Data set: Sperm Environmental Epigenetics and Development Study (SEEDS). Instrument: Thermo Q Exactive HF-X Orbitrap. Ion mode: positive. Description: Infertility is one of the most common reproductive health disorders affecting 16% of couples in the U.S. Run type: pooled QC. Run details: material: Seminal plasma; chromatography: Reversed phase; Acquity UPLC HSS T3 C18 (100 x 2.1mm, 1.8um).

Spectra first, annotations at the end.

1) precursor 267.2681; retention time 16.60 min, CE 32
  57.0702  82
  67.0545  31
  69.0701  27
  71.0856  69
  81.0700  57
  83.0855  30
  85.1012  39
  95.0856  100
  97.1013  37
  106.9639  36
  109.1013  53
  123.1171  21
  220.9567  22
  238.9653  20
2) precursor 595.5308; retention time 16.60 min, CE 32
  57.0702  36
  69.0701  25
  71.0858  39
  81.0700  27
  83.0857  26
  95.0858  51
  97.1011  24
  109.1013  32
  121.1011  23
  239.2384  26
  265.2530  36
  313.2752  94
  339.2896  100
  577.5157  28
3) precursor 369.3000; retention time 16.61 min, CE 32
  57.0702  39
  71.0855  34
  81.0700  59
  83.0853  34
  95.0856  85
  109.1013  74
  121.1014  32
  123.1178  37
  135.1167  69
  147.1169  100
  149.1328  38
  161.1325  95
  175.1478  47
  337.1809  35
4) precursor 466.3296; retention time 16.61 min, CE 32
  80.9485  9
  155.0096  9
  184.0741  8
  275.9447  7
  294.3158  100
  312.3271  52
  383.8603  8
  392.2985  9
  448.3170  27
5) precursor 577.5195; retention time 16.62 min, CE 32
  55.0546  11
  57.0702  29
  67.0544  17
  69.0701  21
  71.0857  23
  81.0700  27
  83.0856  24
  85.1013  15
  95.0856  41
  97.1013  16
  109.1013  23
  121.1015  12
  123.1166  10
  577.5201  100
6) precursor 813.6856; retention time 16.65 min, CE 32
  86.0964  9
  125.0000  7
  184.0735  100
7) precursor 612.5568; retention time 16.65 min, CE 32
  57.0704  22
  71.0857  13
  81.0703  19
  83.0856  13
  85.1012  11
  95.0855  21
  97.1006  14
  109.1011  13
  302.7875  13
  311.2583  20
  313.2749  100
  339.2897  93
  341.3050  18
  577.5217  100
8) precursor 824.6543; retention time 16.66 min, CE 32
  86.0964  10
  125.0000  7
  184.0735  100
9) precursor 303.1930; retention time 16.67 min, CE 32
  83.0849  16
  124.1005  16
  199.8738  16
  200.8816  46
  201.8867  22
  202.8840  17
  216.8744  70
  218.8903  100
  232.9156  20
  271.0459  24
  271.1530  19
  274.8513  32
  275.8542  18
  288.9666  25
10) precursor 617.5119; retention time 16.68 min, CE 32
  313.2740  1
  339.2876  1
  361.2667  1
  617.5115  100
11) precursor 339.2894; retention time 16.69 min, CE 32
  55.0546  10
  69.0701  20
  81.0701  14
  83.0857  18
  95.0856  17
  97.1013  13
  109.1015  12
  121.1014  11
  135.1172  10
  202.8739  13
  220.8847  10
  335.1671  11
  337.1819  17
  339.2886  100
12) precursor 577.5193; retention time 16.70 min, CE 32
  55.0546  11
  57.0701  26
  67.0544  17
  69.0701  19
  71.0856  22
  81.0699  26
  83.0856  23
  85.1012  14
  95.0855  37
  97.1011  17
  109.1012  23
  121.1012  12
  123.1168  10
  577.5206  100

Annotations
1 (267.2681): Ion formula C18H35O+; adduct and structure open. Class: Fatty Acyls.
Peak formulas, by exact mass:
57.0702 C4H9+
67.0545 C5H7+
69.0701 C5H9+
71.0856 C5H11+
81.0700 C6H9+
83.0855 C6H11+
85.1012 C6H13+
95.0856 C7H11+
97.1013 C7H13+
109.1013 C8H13+
123.1171 C9H15+
2 (595.5308): C37H71O5+; most likely C37H70O5 as [M+H]+. No structure assigned. Class: Glycerolipids.
Peak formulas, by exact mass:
57.0702 C4H9+
69.0701 C5H9+
71.0858 C5H11+
81.0700 C6H9+
83.0857 C6H11+
95.0858 C7H11+
97.1011 C7H13+
109.1013 C8H13+
121.1011 C9H13+
265.2530 C18H33O+
339.2896 C21H39O3+
3 (369.3000): Ion formula C22H41O4+; adduct and structure open.
Peak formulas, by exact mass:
57.0702 C4H9+
71.0855 C5H11+
81.0700 C6H9+
83.0853 C6H11+
95.0856 C7H11+
109.1013 C8H13+
121.1014 C9H13+
123.1178 C9H15+
135.1167 C10H15+
147.1169 C11H15+
149.1328 C11H17+
161.1325 C12H17+
175.1478 C13H19+
4 (466.3296): C23H49NO6P+; most likely C23H48NO6P as [M+H]+. No structure assigned. Class: Glycerophospholipids.
Peak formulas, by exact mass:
155.0096 C3H8O5P+
184.0741 C5H15NO4P+
294.3158 C20H40N+
312.3271 C20H42NO+
5 (577.5195): Ion formula C37H69O4+; adduct and structure open. Class: Glycerolipids.
Peak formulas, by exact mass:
55.0546 C4H7+
57.0702 C4H9+
67.0544 C5H7+
69.0701 C5H9+
71.0857 C5H11+
81.0700 C6H9+
83.0856 C6H11+
85.1013 C6H13+
95.0856 C7H11+
97.1013 C7H13+
109.1013 C8H13+
121.1015 C9H13+
123.1166 C9H15+
577.5201 precursor
6 (813.6856): [M+H]+ of SM 42:2;O2, C47H93N2O6P (rule-based lipid annotation). Sum composition; the individual chains are not resolved.
Peak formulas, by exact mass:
86.0964 C5H12N+
125.0000 C2H6O4P+
184.0735 C5H15NO4P+
7 (612.5568): [M+NH4]+ of DG 16:0_18:1, C37H70O5 (rule-based lipid annotation).
Peak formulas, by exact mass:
57.0704 C4H9+
71.0857 C5H11+
81.0703 C6H9+
83.0856 C6H11+
85.1012 C6H13+
95.0855 C7H11+
97.1006 C7H13+
109.1011 C8H13+
311.2583 C19H35O3+
313.2749 C19H37O3+
339.2897 C21H39O3+
341.3050 C21H41O3+
577.5217 C37H69O4+ loss of H2O + NH3
8 (824.6543): [M+H]+ of PC O-40:4, C48H90NO7P (rule-based lipid annotation).
Peak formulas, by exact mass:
86.0964 C5H12N+
125.0000 C2H6O4P+
184.0735 C5H15NO4P+
9 (303.1930): No confident match or formula.
10 (617.5119): Ion formula probably C37H70NaO5+.
Peak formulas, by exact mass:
313.2740 C19H37O3+
339.2876 C19H40NaO3+
617.5115 precursor
11 (339.2894): Ion formula C21H39O3+; adduct and structure open. Possibly formed in the source.
Peak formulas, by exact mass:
55.0546 C4H7+
69.0701 C5H9+
81.0701 C6H9+
83.0857 C6H11+
95.0856 C7H11+
97.1013 C7H13+
109.1015 C8H13+
121.1014 C9H13+
135.1172 C10H15+
339.2886 precursor
12 (577.5193): Ion formula C37H69O4+; adduct and structure open. Class: Glycerolipids.
Peak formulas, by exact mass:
55.0546 C4H7+
57.0701 C4H9+
67.0544 C5H7+
69.0701 C5H9+
71.0856 C5H11+
81.0699 C6H9+
83.0856 C6H11+
85.1012 C6H13+
95.0855 C7H11+
97.1011 C7H13+
109.1012 C8H13+
121.1012 C9H13+
123.1168 C9H15+
577.5206 precursor
